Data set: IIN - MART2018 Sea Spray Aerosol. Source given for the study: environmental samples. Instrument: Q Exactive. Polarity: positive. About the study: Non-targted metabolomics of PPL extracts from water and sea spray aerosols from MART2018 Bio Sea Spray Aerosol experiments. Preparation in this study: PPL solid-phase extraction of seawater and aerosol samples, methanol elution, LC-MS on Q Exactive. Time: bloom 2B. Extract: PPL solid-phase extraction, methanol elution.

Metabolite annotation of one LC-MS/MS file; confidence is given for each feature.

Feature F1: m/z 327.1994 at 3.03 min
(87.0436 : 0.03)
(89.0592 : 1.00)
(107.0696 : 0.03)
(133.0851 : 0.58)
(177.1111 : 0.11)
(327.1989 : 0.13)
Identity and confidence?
Composition C14H31O8+; not identified further. Likely class: Organooxygen compounds.

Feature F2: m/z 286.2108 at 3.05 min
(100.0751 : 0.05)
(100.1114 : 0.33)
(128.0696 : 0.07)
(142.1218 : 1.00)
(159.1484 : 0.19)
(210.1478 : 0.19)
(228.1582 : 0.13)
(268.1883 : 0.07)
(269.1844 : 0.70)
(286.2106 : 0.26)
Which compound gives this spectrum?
Ion C14H28N3O3+, likely [M+H]+ of C14H27N3O3; structure open.
Structure candidates for C14H27N3O3 [M+H]+, most likely first: 19% CC(=O)NCCCCCCNC(=O)CCCCC(N)=O (in silico) | 81% none of these

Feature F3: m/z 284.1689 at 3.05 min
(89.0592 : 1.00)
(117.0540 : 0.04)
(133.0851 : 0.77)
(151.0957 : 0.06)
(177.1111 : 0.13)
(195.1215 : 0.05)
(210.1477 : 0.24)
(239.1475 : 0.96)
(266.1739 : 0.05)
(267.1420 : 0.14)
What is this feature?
Ion C11H26NO7+, likely [M+NH4]+ of C11H22O7; structure open.
Structure candidates for C11H22O7 [M+NH4]+, most likely first: 21% O=COCCOCCOCCOCCOCCO (in silico) | 79% none of these

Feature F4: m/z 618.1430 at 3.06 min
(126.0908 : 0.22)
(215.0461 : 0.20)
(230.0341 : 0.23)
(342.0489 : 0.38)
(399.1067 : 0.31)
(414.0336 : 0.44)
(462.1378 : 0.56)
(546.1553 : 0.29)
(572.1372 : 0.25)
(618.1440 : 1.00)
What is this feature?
C26H24F3N7O6P+ fits the precursor and fragments; [M+H]+ of C26H23F3N7O6P. Structure not assigned.

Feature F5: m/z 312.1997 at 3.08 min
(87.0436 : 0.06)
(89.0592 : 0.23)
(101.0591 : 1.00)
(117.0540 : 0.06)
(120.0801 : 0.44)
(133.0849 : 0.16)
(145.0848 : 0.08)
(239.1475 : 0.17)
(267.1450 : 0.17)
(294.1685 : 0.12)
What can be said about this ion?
Composition C13H30NO7+; not identified further.

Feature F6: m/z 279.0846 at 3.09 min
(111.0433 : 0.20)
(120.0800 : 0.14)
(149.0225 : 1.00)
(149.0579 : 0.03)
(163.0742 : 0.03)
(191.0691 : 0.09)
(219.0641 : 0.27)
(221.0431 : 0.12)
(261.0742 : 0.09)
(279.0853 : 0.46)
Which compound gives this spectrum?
Formula C14H14O6 ([M+H]+), rings plus double bonds: 8. No structure assigned.

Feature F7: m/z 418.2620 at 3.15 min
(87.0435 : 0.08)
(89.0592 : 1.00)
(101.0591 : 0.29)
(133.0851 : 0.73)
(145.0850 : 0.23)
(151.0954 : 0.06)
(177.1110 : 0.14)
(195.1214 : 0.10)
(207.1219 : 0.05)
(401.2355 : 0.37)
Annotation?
Ion C17H40NO10+, likely [M+NH4]+ of C17H36O10; structure open.
Structure candidates for C17H36O10 [M+NH4]+, most likely first: 8% OCCOCCOCCOCCOCCOCC(O)COCCOCCO (in silico) | 7% OCCOCCOCCOCCOCC(O)COCCOCCOCCO (in silico) | 85% none of these

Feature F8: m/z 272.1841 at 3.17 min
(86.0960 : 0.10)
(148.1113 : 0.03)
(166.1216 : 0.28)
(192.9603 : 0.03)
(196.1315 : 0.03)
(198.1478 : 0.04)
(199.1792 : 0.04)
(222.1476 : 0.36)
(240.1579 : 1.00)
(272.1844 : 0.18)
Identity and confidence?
Ion C14H26NO4+, likely [M+H]+ of C14H25NO4; structure open.
